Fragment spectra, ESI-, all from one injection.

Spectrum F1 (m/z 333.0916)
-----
71.9900|64
74.0057|921
171.0590|67 C7H11N2OS-
192.0482|999 C10H10NOS-
255.1139|83 C15H15N2O2- loss of CH2O2S
-----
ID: [M-H]- of C16H18N2O4S: Penicillin G, CC1(C)SC2C(NC(=O)Cc3ccccc3)C(=O)N2C1C(=O)O, or an isomer much like it. Likely class: Peptidomimetics. Estimated probability 0.90. RT 0.4 min. Energy setting: 30.
Ranked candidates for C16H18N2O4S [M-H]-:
Penicillin G, CC1(C)SC2C(NC(=O)Cc3ccccc3)C(=O)N2C1C(=O)O, p=0.90
none of these, p=0.10

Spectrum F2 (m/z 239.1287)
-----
101.0593|52
111.0810|23
154.0625|316 C8H10O3-•
167.1433|72 C11H19O- loss of C2O3
182.0573|27
195.1385|999 C12H19O2- loss of CO2
239.1290|69 precursor
-----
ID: Ion C13H19O4-, likely [M-H]- of C13H20O4; structure open. Estimated probability 0.99. RT 0.5 min. Energy setting: 30.
Ranked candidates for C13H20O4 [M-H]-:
CC(C)CC(=O)C1=C(O)C(CC(C)C)OC1=O, p=0.07
CC(C)(C)C(=O)C1(O)OC(=O)C=C1C(C)(C)C (in silico), p=0.07
none of these, p=0.86

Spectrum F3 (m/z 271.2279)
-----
186.0920|7
198.0408|7
225.2218|51 C15H29O- loss of CH2O2
271.2281|999 precursor
-----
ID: The ion is C16H31O3-. Likely class: Fatty Acyls. Estimated probability 0.96. RT 0.7 min. Energy setting: 30.

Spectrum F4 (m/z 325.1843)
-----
183.0117|29 C8H7O3S-
184.0195|5 C8H8O3S-•
325.1844|999 precursor
-----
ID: Ion C18H29O3S-, likely [M-H]- of C18H30O3S; structure open. Likely class: Benzene and substituted derivatives. Estimated probability 0.99. RT 0.9 min. Energy setting: 30.
Ranked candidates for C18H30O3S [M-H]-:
4-dodecan-3-ylbenzenesulfonic acid, CCCCCCCCCC(CC)c1ccc(S(=O)(=O)O)cc1, p=0.09
4-dodecan-6-ylbenzenesulfonic acid, CCCCCCC(CCCCC)c1ccc(S(=O)(=O)O)cc1, p=0.09
4-dodecan-2-ylbenzenesulfonic acid, CCCCCCCCCCC(C)c1ccc(S(=O)(=O)O)cc1, p=0.06
Dodecylbenzenesulfonic acid, CCCCCCCCCCCCc1ccc(S(=O)(=O)O)cc1, p=0.05
none of these, p=0.71

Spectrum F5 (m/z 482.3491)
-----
279.2330|999 C18H31O2-
-----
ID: Ion formula probably C27H48NO6-. Another ion of the same compound would help confirm this. Estimated probability 0.71. RT 1.1 min. Energy setting: 30.

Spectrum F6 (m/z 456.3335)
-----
71.9721|70
217.8397|130
225.9690|62
253.2176|999 C16H29O2-
-----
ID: The ion is C25H46NO6-. Likely class: Fatty Acyls. Estimated probability 0.97. RT 1.2 min. Energy setting: 30.

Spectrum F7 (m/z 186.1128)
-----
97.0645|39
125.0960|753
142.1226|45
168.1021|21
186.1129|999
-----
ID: Not annotated. RT 1.5 min. Energy setting: 30.

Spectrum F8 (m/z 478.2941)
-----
78.9579|57
152.9950|22
196.0381|94 C5H11NO5P-
281.2486|999 C18H33O2-
281.2847|21
478.2942|203 precursor
-----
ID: Fragments are those of a lysophosphatidylethanolamine. Mass fits LPE 18:1, C23H46NO7P, as [M-H]-. RT 1.5 min. Energy setting: 30.

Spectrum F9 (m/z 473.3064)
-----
149.0962|136 C10H13O-
311.2020|188 C21H27O2-
323.2016|112 C22H27O2-
473.3064|999 precursor
-----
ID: The ion is C32H41O3-. Likely class: Benzene and substituted derivatives. Estimated probability 0.98. RT 2.9 min. Energy setting: 30.

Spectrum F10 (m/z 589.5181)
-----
283.2643|999 C18H35O2-
589.5184|517 precursor
-----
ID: The ion is C36H70NaO4-. Another ion of the same compound would help confirm this. Estimated probability 0.94. RT 3.1 min. Energy setting: 30.

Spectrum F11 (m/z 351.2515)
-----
283.2643|999 C18H35O2- loss of CHNaO2
351.2523|355 precursor
-----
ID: The ion is C19H36NaO4-. Another ion of the same compound would help confirm this. Estimated probability 0.93. RT 3.1 min. Energy setting: 30.

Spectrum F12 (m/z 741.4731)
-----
152.9954|33
227.2014|66 C14H27O2-
251.1790|21
251.2016|999 C16H27O2-
251.2321|29
253.2192|29
277.2168|27
279.2066|28
279.2330|988 C18H31O2-
279.2684|25
303.2321|60 C20H31O2-
417.2404|25
741.4675|461 precursor
-----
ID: The ion is C40H70O10P-. Likely class: Glycerophospholipids. Estimated probability 1.00. RT 3.4 min. Energy setting: 30.

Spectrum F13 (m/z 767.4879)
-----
152.9947|34
277.2174|847 C18H29O2-
279.2329|999 C18H31O2-
767.4882|276 precursor
-----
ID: Ion C42H72O10P-, likely [M-H]- of C42H73O10P; structure open. Likely class: Glycerophospholipids. Estimated probability 1.00. RT 3.5 min. Energy setting: 30.

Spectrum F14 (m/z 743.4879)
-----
152.9949|44 C3H6O5P-
251.2016|80 C16H27O2-
253.2173|999 C16H29O2-
279.2330|948 C18H31O2-
281.2487|77 C18H33O2-
743.4885|315 precursor
-----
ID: phosphatidylglycerol (or its isomer BMP); PG 16:1_18:2; C40H73O10P; [M-H]-. Double-bond positions are not determined. RT 3.6 min. Energy setting: 30.

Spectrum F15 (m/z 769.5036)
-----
279.2329|999 C18H31O2-
769.5038|170 precursor
-----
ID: Ion C42H74O10P-, likely [M-H]- of C42H75O10P; structure open. Likely class: Glycerophospholipids. Estimated probability 1.00. RT 3.7 min. Energy setting: 30.

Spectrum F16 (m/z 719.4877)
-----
152.9947|28
227.2014|457 C14H27O2-
253.2172|999 C16H29O2-
253.2416|20
255.2330|968 C16H31O2-
281.2490|402 C18H33O2-
719.4886|515 precursor
-----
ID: Fragments are those of a phosphatidylglycerol (or its isomer BMP). Mass fits PG 32:1, C38H73O10P, as [M-H]-. Only the total of carbons and double bonds is known. RT 3.8 min. Energy setting: 30.

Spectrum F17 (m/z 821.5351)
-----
152.9948|62
279.2331|999 C18H31O2-
281.2487|554 C18H33O2-
287.2755|21
305.2489|315 C20H33O2-
329.2486|302 C22H33O2-
331.2645|774 C22H35O2-
821.5357|495 precursor
-----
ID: Fragments are those of a phosphatidylglycerol (or its isomer BMP). Mass fits PG 40:6, C46H79O10P, as [M-H]-. Sum composition; the individual chains are not resolved. RT 3.9 min. Energy setting: 30.

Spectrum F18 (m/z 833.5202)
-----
78.9578|160
96.9683|42
152.9948|141 C3H6O5P-
223.0008|79 C6H8O7P-
241.0117|359 C6H10O8P-
253.2172|113 C16H29O2-
255.2329|441 C16H31O2-
259.0224|31 C6H12O9P-
279.2329|479 C18H31O2-
281.2489|125 C18H33O2-
297.0379|40 C9H14O9P-
315.0468|20
391.2254|80 C19H36O6P-
415.2265|25 C21H36O6P-
417.2414|22 C21H38O6P-
553.2786|71 C25H46O11P-
577.2775|23 C27H46O11P-
833.5201|999 precursor
-----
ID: Fragments are those of a phosphatidylinositol. Mass fits PI 16:0_18:2, C43H79O13P, as [M-H]-. RT 4.0 min. Energy setting: 30.

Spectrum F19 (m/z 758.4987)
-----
78.9578|286
96.9685|41
152.9948|490 C3H6O5P-
253.2173|46 C16H29O2-
255.2330|999 C16H31O2-
279.2331|383 C18H31O2-
281.2479|66 C18H33O2-
391.2256|333 C19H36O6P-
409.2351|106 C19H38O7P-
415.2268|74 C28H31O3-
671.4669|610 C37H68O8P- loss of C3H5NO2
758.4968|157 precursor
-----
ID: Level 3: PS 16:0_18:2 | C40H74NO10P | [M-H]-. RT 4.1 min. Energy setting: 30.

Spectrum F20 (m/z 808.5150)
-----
78.9577|391
96.9686|48
152.9949|670 C3H6O5P-
255.2329|397 C16H31O2-
281.2485|999 C18H33O2-
303.2336|182 C20H31O2-
329.2496|79
391.2241|130
409.2358|48 C19H38O7P-
417.2414|356 C21H38O6P-
435.2520|151 C21H40O7P-
439.2265|58
721.4821|689 C41H70O8P- loss of C3H5NO2
808.5134|174 precursor
-----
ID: [M-H]- of PS 38:5, C44H76NO10P (rule-based lipid annotation). RT 4.1 min. Energy setting: 30.

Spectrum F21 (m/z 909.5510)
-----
78.9577|188
96.9684|26
101.0602|41 C5H9O2-
152.9947|142
223.0009|85 C6H8O7P-
241.0117|389 C6H10O8P-
259.0230|47 C6H12O9P-
281.2484|322 C18H33O2-
285.2602|22
297.0393|21
303.2324|152 C20H31O2-
307.2642|275 C20H35O2-
329.2485|130 C22H33O2-
414.4070|14
417.2445|52 C28H33O3-
443.2589|50 C30H35O3-
579.2965|29
909.5518|999 precursor
-----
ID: phosphatidylinositol; PI 40:6; C49H83O13P; [M-H]-. RT 4.1 min. Energy setting: 30.

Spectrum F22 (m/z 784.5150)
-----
78.9577|274
96.9682|23
152.9949|480 C3H6O5P-
213.8230|77
279.2332|433 C18H31O2-
281.2487|999 C18H33O2-
281.2844|21
415.2249|69 C21H36O6P-
417.2424|237 C28H33O3-
435.2522|110 C21H40O7P-
697.4810|379 C39H70O8P- loss of C3H5NO2
784.5179|92 precursor
-----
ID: phosphatidylserine; PS 18:1_18:2; C42H76NO10P; [M-H]-. RT 4.1 min. Energy setting: 30.

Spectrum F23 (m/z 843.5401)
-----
78.9579|127
96.9686|22
131.8966|10
176.0990|10
241.0114|260 C6H10O8P-
259.2422|24 C19H31-
281.2490|17
282.2522|58
303.2329|458 C20H31O2-
377.2456|399 C19H38O5P-
395.2532|20
539.2987|96 C25H48O10P-
557.3094|41 C25H50O11P-
710.2318|12
747.9446|11
843.5406|999 precursor
-----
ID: The ion is C45H80O12P-. Likely class: Glycerophospholipids. Estimated probability 1.00. RT 4.2 min. Energy setting: 30.

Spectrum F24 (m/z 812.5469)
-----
78.9581|66 O3P-
152.9949|32
168.0425|93 C4H11NO4P-
224.0697|56 C7H15NO5P-
227.2013|616 C14H27O2-
251.2017|244 C16H27O2-
259.2437|76 C19H31-
279.2332|233 C18H31O2-
281.2487|192 C18H33O2-
282.2519|137
303.2332|999 C20H31O2-
303.2732|20
304.2342|20
319.2648|96 C21H35O2-
320.2680|89
452.2805|79
738.5105|589
812.5483|72 precursor
-----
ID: phosphatidylcholine; PC 34:4; C42H76NO8P; [M+CH3COO]-. RT 4.3 min. Energy setting: 30.

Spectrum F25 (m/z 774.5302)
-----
168.0410|65
227.2007|388 C14H27O2-
251.2007|70 C16H27O2-
253.2174|756 C16H29O2-
255.2326|229 C16H31O2-
264.2076|34
279.2328|999 C18H31O2-
281.2490|370 C18H33O2-
282.2525|301
283.2645|44 C18H35O2-
714.5090|688 C39H73NO8P- loss of C2H4O2
-----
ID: [M+HCOO]- of PC 32:2, C40H76NO8P (rule-based lipid annotation). RT 4.4 min. Energy setting: 30.

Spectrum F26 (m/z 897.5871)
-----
78.9577|145
96.9685|26
223.0011|56 C6H8O7P-
241.0118|296 C6H10O8P-
259.0221|14
285.2593|36 C21H33-
329.2486|411 C22H33O2-
405.2776|499 C21H42O5P-
423.2919|16
567.3309|118 C27H52O10P-
585.3406|42 C27H54O11P-
897.5882|999 precursor
-----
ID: The ion is C49H86O12P-. Likely class: Glycerophospholipids. Estimated probability 1.00. RT 4.7 min. Energy setting: 30.

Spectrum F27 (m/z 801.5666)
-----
78.9577|24
152.9948|87 C3H6O5P-
255.2325|58 C16H31O2-
281.2487|999 C18H33O2-
283.2643|418 C18H35O2-
307.2644|427 C20H35O2-
309.2800|971 C20H37O2-
335.2957|57 C22H39O2-
801.5662|311 precursor
-----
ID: Level 3: PG 38:2 | C44H83O10P | [M-H]-. Sum composition; the individual chains are not resolved. RT 4.7 min. Energy setting: 30.

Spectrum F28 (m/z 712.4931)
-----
78.9578|29
140.0108|50 C2H7NO4P-
196.0375|41 C5H11NO5P-
251.2012|37
253.2175|64 C16H29O2-
255.2330|450 C16H31O2-
277.2173|999 C18H29O2-
279.2331|63 C18H31O2-
281.2490|30
452.2782|60 C21H43NO7P-
712.4935|243 precursor
-----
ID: PE 16:0_18:3, C39H72NO8P, [M-H]-; phosphatidylethanolamine by its class-specific fragments. RT 4.7 min. Energy setting: 30.

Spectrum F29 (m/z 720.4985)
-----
78.9577|60
140.0109|55
196.0375|42
203.1803|35
239.2375|32
257.2275|165 C19H29-
301.2173|999 C20H29O2-
418.2736|74 C21H41NO5P-
436.2837|229 C21H43NO6P-
720.4989|368 precursor
-----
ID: C41H72NO7P, seen as [M-H]-: PE O-36:6. Only the total of carbons and double bonds is known. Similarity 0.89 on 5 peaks. RT 4.8 min. Energy setting: 30.

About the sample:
Sample origin: Homo sapiens
Acquired on: Thermo Q Exactive HF hybrid Orbitrap
Preparation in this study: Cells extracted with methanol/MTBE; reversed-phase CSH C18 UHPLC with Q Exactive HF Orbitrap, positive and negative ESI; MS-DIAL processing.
Genotype: HADHA knockout
Time: 6 days
Material: iPSC-derived cardiomyocytes
Method: reversed phase C18, negative mode
Mass range: lowmz
Treatment: fatty acid supplementation
Dataset: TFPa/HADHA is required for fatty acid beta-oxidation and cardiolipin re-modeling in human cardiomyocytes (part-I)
